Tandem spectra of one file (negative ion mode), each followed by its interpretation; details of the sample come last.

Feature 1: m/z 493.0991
strong (>30%): 135.0454 [C8H7O2-] 169.0144 [C7H5O5-] 179.0351 [C9H7O4-] 313.0569 [C13H13O9-] 493.0991 [precursor]
medium (5-30%): 123.0091 125.0246 [C6H5O3-]
weak (<5%): 107.0137 180.0390 341.0881 [C15H17O9-]
What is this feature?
Ion formula C22H21O13-; adduct and structure open. CE 27.5.

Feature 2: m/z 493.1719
strong (>30%): 169.0145 [C7H5O5-] 493.1713 [precursor]
medium (5-30%): 59.0139 [C2H3O2-] 123.0091 125.0246 [C6H5O3-] 151.0040 168.0069 [C7H4O5-•] 179.0353 [C9H7O4-] 211.0251 [C9H7O6-] 271.0462 [C11H11O8-]
Best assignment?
C24H29O11-; most likely C24H30O11 as [M-H]-. No structure assigned. CE 27.5.

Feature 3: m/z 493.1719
strong (>30%): 169.0145 [C7H5O5-] 493.1713 [precursor]
medium (5-30%): 59.0139 [C2H3O2-] 123.0091 125.0246 [C6H5O3-] 151.0040 168.0069 [C7H4O5-•] 179.0353 [C9H7O4-] 211.0251 [C9H7O6-] 271.0462 [C11H11O8-]
Which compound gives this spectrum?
C24H29O11-; most likely C24H30O11 as [M-H]-. No structure assigned. CE 27.5.

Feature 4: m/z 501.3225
strong (>30%): 501.3225 [precursor]
medium (5-30%): 455.3166 [C29H43O4- loss of CH2O2]
weak (<5%): 409.2738 421.3110 [C29H41O2- loss of CH4O4] 425.3084 439.3208 453.3008 [C29H41O4- loss of CH4O2] 457.3344 [C29H45O4- loss of CO2] 471.3108 483.3117 [C30H43O5- loss of H2O]
What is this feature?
Ion formula C30H45O6-; adduct and structure open. CE 27.5.

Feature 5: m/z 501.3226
strong (>30%): 501.3227 [precursor]
medium (5-30%): 457.3332 [C29H45O4- loss of CO2]
weak (<5%): 59.0138 [C2H3O2-] 87.0454 [C4H7O2-] 407.2964 [C28H39O2- loss of C2H6O4] 435.2903 [C29H39O3- loss of CH6O3] 453.2998 455.3171 [C29H43O4- loss of CH2O2] 458.3335 471.3148
Which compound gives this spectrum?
Ion formula C30H45O6-; adduct and structure open. CE 27.5.

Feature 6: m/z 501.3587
strong (>30%): 469.3325 [C30H45O4- loss of CH4O]
medium (5-30%): 423.3274 [C29H43O2- loss of C2H6O3] 470.3360 483.3131
weak (<5%): 457.3322 [C29H45O4- loss of C2H4O]
What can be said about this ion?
C31H49O5-; most likely C31H50O5 as [M-H]-. No structure assigned. Likely class: Prenol lipids. CE 27.5.

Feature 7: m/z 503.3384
strong (>30%): 485.3275 [C30H45O5- loss of H2O] 503.3382 [precursor]
medium (5-30%): 73.0295 [C3H5O2-] 407.2954 [C28H39O2- loss of C2H8O4] 486.3311
weak (<5%): 57.0345 [C3H5O-] 389.2838 392.2719 439.3210 453.3017 [C29H41O4- loss of CH6O2]
Identity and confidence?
Ion formula C30H47O6-; adduct and structure open. CE 27.5.

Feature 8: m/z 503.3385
strong (>30%): 485.3278 [C30H45O5- loss of H2O]
medium (5-30%): 486.3323 503.3419 [precursor]
weak (<5%): 59.0140 419.2952
Annotation?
Ion formula C30H47O6-; adduct and structure open. Likely class: Prenol lipids. CE 27.5.

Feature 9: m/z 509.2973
strong (>30%): 59.0139 [C2H3O2-] 71.0139 [C3H3O2-] 85.0296 [C4H5O2-] 101.0245 [C4H5O3-] 113.0246 [C5H5O3-] 347.2439 [C18H35O6-] 509.2959 [precursor]
medium (5-30%): 73.0295 [C3H5O2-] 89.0246 [C3H5O3-] 161.0455 [C6H9O5-]
Which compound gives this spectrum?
Ion formula C24H45O11-; adduct and structure open. Likely class: Fatty Acyls. CE 27.5.

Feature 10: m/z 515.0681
strong (>30%): 175.0402 [C10H7O3-] 177.0558 [C10H9O3-] 191.0351 [C10H7O4-] 203.0351 [C11H7O4-] 221.0458 [C11H9O5-] 247.0250 [C12H7O6-] 265.0356 [C12H9O7-] 427.0883 [C18H19O12- loss of C2O4]
medium (5-30%): 307.0459 [C14H11O8-] 367.0667 [C16H15O10-]
What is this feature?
C20H19O16-; most likely C20H20O16 as [M-H]-. No structure assigned. CE 27.5.

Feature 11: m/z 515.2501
strong (>30%): 515.2499 [precursor]
medium (5-30%): 123.0091 125.0247 [C6H5O3-] 139.0040 151.0039 169.0145 [C7H5O5-]
weak (<5%): 59.0139 [C2H3O2-] 61.9884 140.0118 [C6H4O4-•] 168.0069 [C7H4O5-•]
Which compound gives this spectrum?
Tentative composition C25H39O11-. CE 27.5.

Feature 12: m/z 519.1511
strong (>30%): 109.0296 [C6H5O2-] 357.0982 [C19H17O7-]
medium (5-30%): 123.0454 [C7H7O2-] 131.0504 [C9H7O-] 139.0403 [C7H7O3-] 145.0297 [C9H5O2-] 149.0247 [C8H5O3-] 253.0872 [C16H13O3-] 283.0978 [C17H15O4-] 358.1013
Best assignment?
C25H27O12-; most likely C25H28O12 as [M-H]-. No structure assigned. CE 27.5.

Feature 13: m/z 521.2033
strong (>30%): 169.0145 [C7H5O5-] 271.0462 [C11H11O8-] 521.2032 [precursor]
medium (5-30%): 59.0139 [C2H3O2-] 123.0091 125.0247 [C6H5O3-] 151.0039 168.0064 [C7H4O5-•] 211.0250 [C9H7O6-]
weak (<5%): 139.0041
Identity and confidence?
C26H33O11-; most likely C26H34O11 as [M-H]-. No structure assigned. Likely class: Fatty Acyls. CE 27.5.
Structure candidates for C26H34O11 [M-H]-, most likely first: CC1=CC(=O)CC(C)(C)C1C=CC(C)OC1OC(COC(=O)c2cc(O)c(O)c(O)c2)C(O)C(O)C1O, p=0.23; other, p=0.77

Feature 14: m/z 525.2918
strong (>30%): 59.0139 [C2H3O2-] 71.0139 [C3H3O2-] 85.0296 [C4H5O2-] 89.0246 [C3H5O3-] 101.0245 [C4H5O3-] 113.0247 [C5H5O3-] 125.0247 [C6H5O3-] 169.0145 [C7H5O5-] 363.2388 [C18H35O7-] 525.2938 [precursor]
Which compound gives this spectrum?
Ion formula C24H45O12-; adduct and structure open. CE 27.5.

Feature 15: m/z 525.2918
strong (>30%): 59.0139 [C2H3O2-] 71.0139 [C3H3O2-] 85.0296 [C4H5O2-] 89.0246 [C3H5O3-] 101.0245 [C4H5O3-] 113.0247 [C5H5O3-] 125.0247 [C6H5O3-] 169.0145 [C7H5O5-] 363.2388 [C18H35O7-] 525.2938 [precursor]
What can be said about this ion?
Ion formula C24H45O12-; adduct and structure open. CE 27.5.

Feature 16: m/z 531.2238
strong (>30%): 117.0348 [C8H5O-] 119.0503 [C8H7O-] 145.0296 [C9H5O2-] 163.0402 [C9H7O3-] 265.0718 [C13H13O6-]
medium (5-30%): 59.0138 [C2H3O2-] 161.0608 [C10H9O2-] 205.0507 [C11H9O4-] 235.0613 [C12H11O5-] 285.0407 [C15H9O6-]
Annotation?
C28H35O10-; most likely C28H36O10 as [M-H]-. No structure assigned. CE 27.5.

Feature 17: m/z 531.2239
strong (>30%): 145.0296 [C9H5O2-] 531.2238 [precursor]
medium (5-30%): 117.0348 [C8H5O-] 119.0504 [C8H7O-] 163.0402 [C9H7O3-]
What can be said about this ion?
C28H35O10-; most likely C28H36O10 as [M-H]-. No structure assigned. CE 27.5.

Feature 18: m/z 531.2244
strong (>30%): 117.0348 [C8H5O-] 145.0297 [C9H5O2-] 531.2244 [precursor]
medium (5-30%): 119.0504 [C8H7O-] 163.0403 [C9H7O3-]
Which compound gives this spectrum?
C28H35O10-; most likely C28H36O10 as [M-H]-. No structure assigned. CE 27.5.

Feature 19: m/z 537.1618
strong (>30%): 125.0246 [C6H5O3-] 169.0144 [C7H5O5-] 537.1592 [precursor]
medium (5-30%): 168.0065 331.0668 [C13H15O10-] 493.1720 [C24H29O11- loss of CO2]
weak (<5%): 123.0089 124.0169 313.0569 [C13H13O9-]
Best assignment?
C25H29O13-; most likely C25H30O13 as [M-H]-. No structure assigned. CE 27.5.

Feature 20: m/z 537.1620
strong (>30%): 125.0246 [C6H5O3-] 169.0145 [C7H5O5-]
medium (5-30%): 139.0039 154.0273 169.0506 [C8H9O4-]
weak (<5%): 61.9884 537.1669 [precursor]
What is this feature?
C25H29O13-; most likely C25H30O13 as [M-H]-. No structure assigned. CE 27.5.

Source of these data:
Species named by the depositors: Punica granatum
Acquired on: Q Exactive
Dataset: Reference metabolome of Punica granatum, several tissues, redundant spectra removed
